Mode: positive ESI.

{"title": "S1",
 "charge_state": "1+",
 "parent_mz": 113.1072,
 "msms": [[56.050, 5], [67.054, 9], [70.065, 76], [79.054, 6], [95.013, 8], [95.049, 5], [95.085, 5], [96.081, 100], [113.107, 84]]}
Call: Likely formula C6H12N2 ([M+H]+, ion C6H13N2+). Confidence 0.94. Observed at 8.3 min. Collision energy 40.

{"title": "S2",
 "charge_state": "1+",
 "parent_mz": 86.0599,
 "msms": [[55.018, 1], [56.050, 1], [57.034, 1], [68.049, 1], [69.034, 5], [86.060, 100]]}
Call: The ion is C4H8NO+. Confidence 1.00. Observed at 8.3 min. Collision energy 40.

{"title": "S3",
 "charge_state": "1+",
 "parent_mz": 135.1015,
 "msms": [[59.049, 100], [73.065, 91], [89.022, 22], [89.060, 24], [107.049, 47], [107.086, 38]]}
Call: Likely formula C6H14O3 ([M+H]+, ion C6H15O3+). Likely class: Organooxygen compounds. Confidence 0.92. Observed at 8.3 min. Collision energy 40.
Candidates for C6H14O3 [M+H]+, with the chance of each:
2-(2-Ethoxyethoxy)ethanol, CCOCCOCCO, p=0.26
none of these, p=0.74

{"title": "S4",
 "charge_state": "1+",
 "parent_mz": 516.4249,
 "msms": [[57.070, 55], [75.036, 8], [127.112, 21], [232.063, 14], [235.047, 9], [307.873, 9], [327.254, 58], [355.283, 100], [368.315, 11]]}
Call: The ion is C29H58NO6+. Likely class: Glycerolipids. Confidence 1.00. Observed at 8.3 min. Collision energy 40.

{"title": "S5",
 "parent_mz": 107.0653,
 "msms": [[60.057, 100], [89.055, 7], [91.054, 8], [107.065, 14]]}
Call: Not annotated. Observed at 8.3 min. Collision energy 40.

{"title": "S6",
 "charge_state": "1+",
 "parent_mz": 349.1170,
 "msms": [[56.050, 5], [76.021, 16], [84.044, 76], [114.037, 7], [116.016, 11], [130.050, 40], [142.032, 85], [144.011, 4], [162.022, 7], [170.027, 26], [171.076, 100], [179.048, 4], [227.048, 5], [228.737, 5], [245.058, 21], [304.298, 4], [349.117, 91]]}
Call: Likely formula C12H20N4O6S ([M+H]+, ion C12H21N4O6S+). Likely class: Carboxylic acids and derivatives. Confidence 0.94. Observed at 8.3 min. Collision energy 40.

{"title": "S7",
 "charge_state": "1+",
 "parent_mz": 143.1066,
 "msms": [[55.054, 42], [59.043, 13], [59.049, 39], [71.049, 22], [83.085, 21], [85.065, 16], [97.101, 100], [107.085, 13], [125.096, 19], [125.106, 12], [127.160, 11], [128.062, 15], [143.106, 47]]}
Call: Likely formula C8H14O2 ([M+H]+, ion C8H15O2+). Confidence 0.72. Observed at 8.4 min. Collision energy 40.

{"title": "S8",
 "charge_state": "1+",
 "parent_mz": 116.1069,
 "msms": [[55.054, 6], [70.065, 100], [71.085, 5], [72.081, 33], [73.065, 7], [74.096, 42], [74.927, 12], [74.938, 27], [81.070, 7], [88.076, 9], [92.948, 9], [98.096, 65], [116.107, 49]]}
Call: The ion is C6H14NO+. Confidence 1.00. Observed at 8.4 min. Collision energy 40.

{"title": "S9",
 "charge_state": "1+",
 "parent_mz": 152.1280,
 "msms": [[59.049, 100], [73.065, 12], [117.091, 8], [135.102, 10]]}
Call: Likely formula C6H14O3 ([M+NH4]+, ion C6H18NO3+). Likely class: Organooxygen compounds. Confidence 0.98. Observed at 8.4 min. Collision energy 40.

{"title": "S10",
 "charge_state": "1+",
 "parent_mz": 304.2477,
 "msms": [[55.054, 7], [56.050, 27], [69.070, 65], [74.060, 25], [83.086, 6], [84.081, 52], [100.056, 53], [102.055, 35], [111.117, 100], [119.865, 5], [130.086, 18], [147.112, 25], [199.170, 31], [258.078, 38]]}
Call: The ion is C16H34NO4+. Likely class: Carboxylic acids and derivatives. Confidence 0.94. Observed at 8.4 min. Collision energy 40.

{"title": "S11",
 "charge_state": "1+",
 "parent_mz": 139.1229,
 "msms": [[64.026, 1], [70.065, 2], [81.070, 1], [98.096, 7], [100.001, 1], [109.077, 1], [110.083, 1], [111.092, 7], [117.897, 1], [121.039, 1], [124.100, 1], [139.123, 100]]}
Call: The ion is C8H15N2+. Confidence 1.00. Observed at 8.4 min. Collision energy 40.

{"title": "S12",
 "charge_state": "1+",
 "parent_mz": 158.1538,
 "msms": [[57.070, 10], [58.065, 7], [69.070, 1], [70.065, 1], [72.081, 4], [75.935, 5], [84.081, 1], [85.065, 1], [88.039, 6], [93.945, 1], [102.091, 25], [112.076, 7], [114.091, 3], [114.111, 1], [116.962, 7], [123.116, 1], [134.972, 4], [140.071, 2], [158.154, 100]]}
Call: The ion is C9H20NO+. Confidence 0.96. Observed at 8.4 min. Collision energy 40.

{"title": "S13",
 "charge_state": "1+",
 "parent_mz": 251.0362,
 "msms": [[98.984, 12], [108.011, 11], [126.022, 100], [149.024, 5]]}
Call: The ion is C4H15N2O6S2+. Confidence 0.98. Observed at 8.4 min. Collision energy 40.

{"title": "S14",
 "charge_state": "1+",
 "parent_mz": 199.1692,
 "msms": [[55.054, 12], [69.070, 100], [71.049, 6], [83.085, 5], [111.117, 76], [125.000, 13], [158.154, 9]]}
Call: The ion is C12H23O2+. May be an in-source fragment. Confidence 1.00. Observed at 8.4 min. Collision energy 40.

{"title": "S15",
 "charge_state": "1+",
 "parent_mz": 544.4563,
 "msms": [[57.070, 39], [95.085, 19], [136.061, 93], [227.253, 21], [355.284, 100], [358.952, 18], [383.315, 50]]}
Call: Likely formula C31H58O6 ([M+NH4]+, ion C31H62NO6+). Likely class: Glycerolipids. Confidence 0.95. Observed at 8.4 min. Collision energy 40.

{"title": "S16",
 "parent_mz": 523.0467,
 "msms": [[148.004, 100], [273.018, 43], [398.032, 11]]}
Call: No annotation. Observed at 8.4 min. Collision energy 40.

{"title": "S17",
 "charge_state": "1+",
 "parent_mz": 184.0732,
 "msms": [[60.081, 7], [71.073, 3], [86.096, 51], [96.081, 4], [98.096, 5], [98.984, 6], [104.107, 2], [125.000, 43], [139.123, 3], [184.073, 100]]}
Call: The ion is C5H15NO4P+. Confidence 1.00. Observed at 8.4 min. Collision energy 40.

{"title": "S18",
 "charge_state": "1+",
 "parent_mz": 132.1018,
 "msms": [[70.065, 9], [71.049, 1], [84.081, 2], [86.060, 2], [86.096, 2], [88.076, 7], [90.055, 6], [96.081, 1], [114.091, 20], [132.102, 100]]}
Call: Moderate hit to 4-(2-Hydroxyethyl)morpholine, OCCN1CCOCC1; C6H13NO2 as [M+H]+. The formula is firmer than the structure. Observed at 8.4 min. Collision energy 40.

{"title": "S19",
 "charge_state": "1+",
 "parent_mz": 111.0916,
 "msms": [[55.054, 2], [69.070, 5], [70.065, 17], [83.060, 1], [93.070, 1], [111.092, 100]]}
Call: The ion is C6H11N2+. Confidence 1.00. Observed at 8.4 min. Collision energy 40.

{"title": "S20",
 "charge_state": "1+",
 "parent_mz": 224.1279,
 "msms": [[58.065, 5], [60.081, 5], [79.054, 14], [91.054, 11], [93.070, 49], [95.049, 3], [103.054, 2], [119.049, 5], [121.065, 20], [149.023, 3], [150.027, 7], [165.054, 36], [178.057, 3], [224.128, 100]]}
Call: The ion is C12H18NO3+. Confidence 1.00. Observed at 8.5 min. Collision energy 40.
Candidates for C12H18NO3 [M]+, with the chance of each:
tyrosine betaine, C[N+](C)(C)C(Cc1ccc(O)cc1)C(=O)O, p=0.10
C[N+](C)(C)CC(OC(=O)O)c1ccccc1 (in silico), p=0.05
none of these, p=0.85

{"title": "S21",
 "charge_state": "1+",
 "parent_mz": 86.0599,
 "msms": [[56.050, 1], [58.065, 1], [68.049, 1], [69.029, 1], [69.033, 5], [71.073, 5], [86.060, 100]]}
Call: The ion is C4H8NO+. May be an in-source fragment. Confidence 0.96. Observed at 8.5 min. Collision energy 40.

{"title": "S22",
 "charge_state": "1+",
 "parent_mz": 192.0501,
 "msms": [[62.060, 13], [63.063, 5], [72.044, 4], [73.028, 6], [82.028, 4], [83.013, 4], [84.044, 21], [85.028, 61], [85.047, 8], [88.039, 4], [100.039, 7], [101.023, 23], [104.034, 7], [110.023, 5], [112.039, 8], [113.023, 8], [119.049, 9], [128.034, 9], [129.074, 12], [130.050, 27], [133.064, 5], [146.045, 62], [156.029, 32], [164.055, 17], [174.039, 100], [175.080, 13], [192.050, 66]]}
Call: The ion is C6H10NO6+. Confidence 1.00. Observed at 8.5 min. Collision energy 40.

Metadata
Mass spectrometer: Thermo Q Exactive HF-X Orbitrap
Run details: method: data-dependent MS/MS, positive mode; run type: pooled QC; material: Brain; chromatography: HILIC; SeQuant ZIC- pHILIC (150 x 2.1mm,5um)
Data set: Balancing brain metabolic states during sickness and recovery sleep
